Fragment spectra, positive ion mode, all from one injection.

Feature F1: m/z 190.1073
69.9506 (4)
72.0811 (98) = C4H10N+
80.9118 (5)
90.0386 (5)
112.9429 (4)
118.0862 (5) = C5H12NO2+
144.1020 (100) = C7H14NO2+
152.1653 (5)
157.0990 (5)
162.0546 (9)
What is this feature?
Composition C8H16NO4+; not identified further. Class: Carboxylic acids and derivatives. Confidence 1.00. tR 1.3 min.

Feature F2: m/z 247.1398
60.0561 (6)
70.0654 (18) = C4H8N+
72.0810 (11) = C4H10N+
84.0809 (2)
85.0285 (2)
86.0965 (21)
90.0551 (4) = C3H8NO2+
95.0603 (2) = C5H7N2+
102.0552 (2) = C4H8NO2+
112.0869 (7) = C5H10N3+
113.0709 (5) = C5H9N2O+
114.0551 (5)
115.0865 (11) = C5H11N2O+
116.0705 (15) = C5H10NO2+
118.0862 (6)
126.0912 (2) = C7H12NO+
130.0495 (3)
130.0974 (4) = C5H12N3O+
142.0860 (6) = C7H12NO2+
144.1019 (5) = C7H14NO2+
147.0504 (4)
148.0600 (2)
149.0120 (3)
158.0923 (6) = C6H12N3O2+
174.9916 (3)
175.1189 (34) = C6H15N4O2+
187.1077 (14) = C8H15N2O3+
188.0916 (37) = C8H14NO4+
193.0018 (3)
201.1317 (7)
213.0869 (2)
215.0528 (2)
229.0557 (2)
229.1295 (4) = C9H17N4O3+
230.1155 (4)
247.1402 (100) = precursor
Best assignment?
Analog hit: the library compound | CCC(=O)NC(CCCN=C(N)N)C(=O)O | [M+H]+ | delta +15.9949 | +O. Ion C9H19N4O4+, neutral C9H18N4O4. The scaffold is a hypothesis. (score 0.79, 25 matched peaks). tR 0.4 min.

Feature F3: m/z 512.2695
81.0701 (7) = C6H9+
85.0285 (29) = C4H5O2+
91.0392 (5) = C3H7O3+
93.0701 (5) = C7H9+
97.0284 (5) = C5H5O2+
107.0853 (5) = C8H11+
127.0390 (8) = C6H7O3+
133.0988 (5)
135.1166 (15) = C10H15+
143.0529 (4)
145.0495 (14) = C6H9O4+
153.1274 (100) = C10H17O+
163.0598 (6) = C6H11O5+
231.2311 (4) = C14H31O2+
239.2777 (5)
501.4656 (5)
Which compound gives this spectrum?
C22H42NO12+; most likely C22H38O12 as [M+NH4]+. No structure assigned. Confidence 0.97. tR 2.6 min.

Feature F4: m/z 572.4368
51.0126 (4)
55.0548 (5) = C4H7+
57.0703 (16) = C4H9+
59.0495 (19) = C3H7O+
71.0858 (16) = C5H11+
75.8792 (5)
81.0699 (5) = C6H9+
83.0859 (7) = C6H11+
85.0649 (6) = C5H9O+
85.1012 (22) = C6H13+
87.0442 (8) = C4H7O2+
89.0597 (100) = C4H9O2+
93.0697 (7) = C7H9+
98.8536 (5)
109.1013 (12) = C8H13+
125.0965 (5) = C8H13O+
127.1118 (5) = C8H15O+
133.0860 (64) = C6H13O3+
177.1124 (19) = C8H17O4+
177.9827 (5)
209.1528 (6) = C13H21O2+
225.9541 (5)
415.2549 (7) = C18H39O10+
What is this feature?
C28H62NO10+; most likely C28H58O10 as [M+NH4]+. No structure assigned. Class: Organooxygen compounds. Confidence 0.95. tR 5.3 min.
Structure candidates for C28H58O10 [M+NH4]+, most likely first: CCCCCCCCCCOCCOCCOCCOCCOCCOCCOCCOCCOCCO: 0.53; CC(C)CCCCCCCOCCOCCOCCOCCOCCOCCOCCOCCOCCO: 0.04; other: 0.43

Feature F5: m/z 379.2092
69.0338 (3) = C4H5O+
81.0699 (5) = C6H9+
93.0700 (3) = C7H9+
95.0492 (5) = C6H7O+
95.0855 (5) = C7H11+
97.0648 (4) = C6H9O+
99.0440 (6) = C5H7O2+
105.0698 (4) = C8H9+
107.0855 (6) = C8H11+
109.0647 (6) = C7H9O+
109.1008 (4) = C8H13+
111.0804 (3) = C7H11O+
119.0855 (3) = C9H11+
121.0649 (3) = C8H9O+
121.1010 (4) = C9H13+
123.0802 (4) = C8H11O+
125.0594 (3) = C7H9O2+
125.0960 (6) = C8H13O+
127.1118 (3) = C8H15O+
135.0800 (3) = C9H11O+
135.1168 (3) = C10H15+
137.0962 (3) = C9H13O+
145.1013 (3) = C11H13+
147.1167 (4) = C11H15+
153.0905 (5) = C9H13O2+
155.1061 (4) = C9H15O2+
165.0903 (3) = C10H13O2+
179.0675 (3) = C8H12NaO3+
191.1068 (3) = C12H15O2+
209.1167 (6) = C12H17O3+
249.1461 (3) = C13H22NaO3+
263.1250 (6) = C13H20NaO4+
333.2038 (3) = C18H30NaO4+
343.2282 (3)
361.1990 (3) = C19H30NaO5+
379.2088 (100) = precursor
Which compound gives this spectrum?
Composition C19H32NaO6+; not identified further. Another ion of the same compound would help confirm this. Confidence 0.93. tR 3.5 min.

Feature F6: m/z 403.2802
226.2166 (100) = C14H28NO+
270.2427 (46) = C16H32NO2+
284.2220 (20) = C16H30NO3+
What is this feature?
C20H39N2O6+; most likely C20H38N2O6 as [M+H]+. No structure assigned. Confidence 0.87. tR 4.2 min.
Structure candidates for C20H38N2O6 [M+H]+, most likely first: CCCCCCCCCCCC(=O)N(CCO)CCN(CC(=O)O)CC(=O)O: 0.28; CCCCCCCCCCCC(=O)NCCN(CCOCC(=O)O)CC(=O)O: 0.08; other: 0.64

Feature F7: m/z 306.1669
60.0448 (55) = C2H6NO+
72.0809 (6) = C4H10N+
74.0604 (5) = C3H8NO+
81.0702 (6) = C6H9+
84.0445 (13) = C4H6NO+
86.0966 (67) = C5H12N+
88.0392 (5) = C3H6NO2+
95.0606 (7) = C5H7N2+
101.0711 (7) = C4H9N2O+
102.0551 (48) = C4H8NO2+
110.0962 (6) = C7H12N+
123.0437 (6) = C7H7O2+
129.0657 (39) = C5H9N2O2+
132.1017 (58) = C6H14NO2+
147.0765 (100) = C5H11N2O3+
155.1191 (7)
157.0608 (11) = C6H9N2O3+
173.1283 (21) = C8H17N2O2+
175.0713 (88) = C6H11N2O4+
181.0967 (7) = C9H13N2O2+
183.1129 (12) = C9H15N2O2+
201.1237 (6) = C9H17N2O3+
219.1341 (35) = C9H19N2O4+
260.1505 (7)
262.1549 (18)
274.0705 (9)
288.1562 (11) = C12H22N3O5+
Which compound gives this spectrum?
C12H24N3O6+; most likely C12H23N3O6 as [M+H]+. No structure assigned. Class: Polypeptides. Confidence 0.99. tR 0.6 min.
Structure candidates for C12H23N3O6 [M+H]+, most likely first: Ser-Ser-Leu, CC(C)CC(NC(=O)C(CO)NC(=O)C(N)CO)C(=O)O: 0.49; Ser-Ser-Ile, CCC(C)C(NC(=O)C(CO)NC(=O)C(N)CO)C(=O)O: 0.10; other: 0.41

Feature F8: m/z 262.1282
69.0338 (8) = C4H5O+
70.0654 (13) = C4H8N+
72.0811 (48) = C4H10N+
84.0444 (9) = C4H6NO+
84.0809 (26) = C5H10N+
85.0285 (26) = C4H5O2+
86.0965 (10) = C5H12N+
87.0442 (7) = C4H7O2+
87.0996 (6)
95.0601 (7)
97.0284 (15) = C5H5O2+
98.0599 (6) = C5H8NO+
102.0911 (9) = C5H12NO+
104.1071 (11) = C5H14NO+
114.0550 (6) = C5H8NO2+
114.0917 (12) = C6H12NO+
116.0707 (8) = C5H10NO2+
118.0862 (30) = C5H12NO2+
126.0550 (6) = C6H8NO2+
127.0390 (14) = C6H7O3+
130.0496 (8) = C5H8NO3+
130.0863 (30) = C6H12NO2+
143.0578 (9)
150.0914 (8) = C9H12NO+
161.0683 (8)
180.1014 (6) = C10H14NO2+
196.0967 (13) = C10H14NO3+
198.0761 (6) = C9H12NO4+
198.1123 (29) = C10H16NO3+
216.0868 (9) = C9H14NO5+
216.1231 (100) = C10H18NO4+
234.1333 (10) = C10H20NO5+
244.0807 (6)
244.1179 (68) = C11H18NO5+
245.1143 (7)
262.1286 (85) = precursor
Which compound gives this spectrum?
Composition C11H20NO6+; not identified further. Class: Carboxylic acids and derivatives. Confidence 1.00. tR 0.4 min.
Structure candidates for C11H21NO7 [M+H-H2O]+, most likely first: N-(1-Deoxy-1-fructosyl)valine, CC(C)C(NCC1(O)OC(CO)C(O)C1O)C(=O)O: 0.15; CC(C)C(NCC(=O)C(O)C(O)C(O)CO)C(=O)O: 0.10; N-(1-deoxy-fructopyranos-1-yl)-valine betaine, CC(C)C(NCC1(O)OCC(O)C(O)C1O)C(=O)O: 0.04; other: 0.71

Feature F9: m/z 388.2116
71.0858 (9) = C5H11+
72.0445 (8) = C3H6NO+
84.0446 (13) = C4H6NO+
85.0287 (11) = C4H5O2+
102.0547 (15) = C4H8NO2+
105.0335 (24) = C7H5O+
106.0496 (21) = C3H8NO3+
109.8661 (6)
114.0554 (8) = C5H8NO2+
118.0501 (10) = C4H8NO3+
163.0751 (100) = C10H11O2+
350.2965 (7)
Identity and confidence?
Tentative composition C22H30NO5+. Confidence 0.87. tR 5.4 min.

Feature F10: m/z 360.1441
70.0655 (5) = C4H8N+
86.0968 (6) = C5H12N+
87.0442 (32) = C4H7O2+
89.0603 (5) = C4H9O2+
123.0439 (12) = C7H7O2+
131.0705 (6) = C6H11O3+
165.0547 (9) = C9H9O3+
190.0864 (9) = C11H12NO2+
191.0707 (43) = C11H11O3+
208.0970 (100) = C11H14NO3+
215.0455 (6)
304.9958 (5)
360.1426 (29) = precursor
What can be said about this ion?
C19H22NO6+; most likely C19H21NO6 as [M+H]+. No structure assigned. Class: Flavonoids. Confidence 0.91. tR 2.1 min.
Structure candidates for C19H21NO6 [M+H]+, most likely first: Oc1ccc(C2Oc3cc(O)c(C4CCCN4)c(O)c3CC2O)cc1O (in silico): 0.12; Oc1ccc(C2Oc3c(c(O)cc(O)c3C3CCCN3)CC2O)cc1O (in silico): 0.03; other: 0.85

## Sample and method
Sample origin: Homo sapiens
Instrument: Q Exactive
Preparation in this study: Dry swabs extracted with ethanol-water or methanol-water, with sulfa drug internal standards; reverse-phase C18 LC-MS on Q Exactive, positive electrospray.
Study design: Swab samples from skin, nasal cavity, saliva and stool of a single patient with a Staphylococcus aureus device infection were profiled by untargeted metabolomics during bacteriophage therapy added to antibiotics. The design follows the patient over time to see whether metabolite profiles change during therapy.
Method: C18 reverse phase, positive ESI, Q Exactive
Material: skin swab
Extract: ethanol-water (1:1)
Treatment: bacteriophage therapy with antibiotics
Time: day 35
Clinical group: Staphylococcus aureus device infection
Data set: Bacteriophage
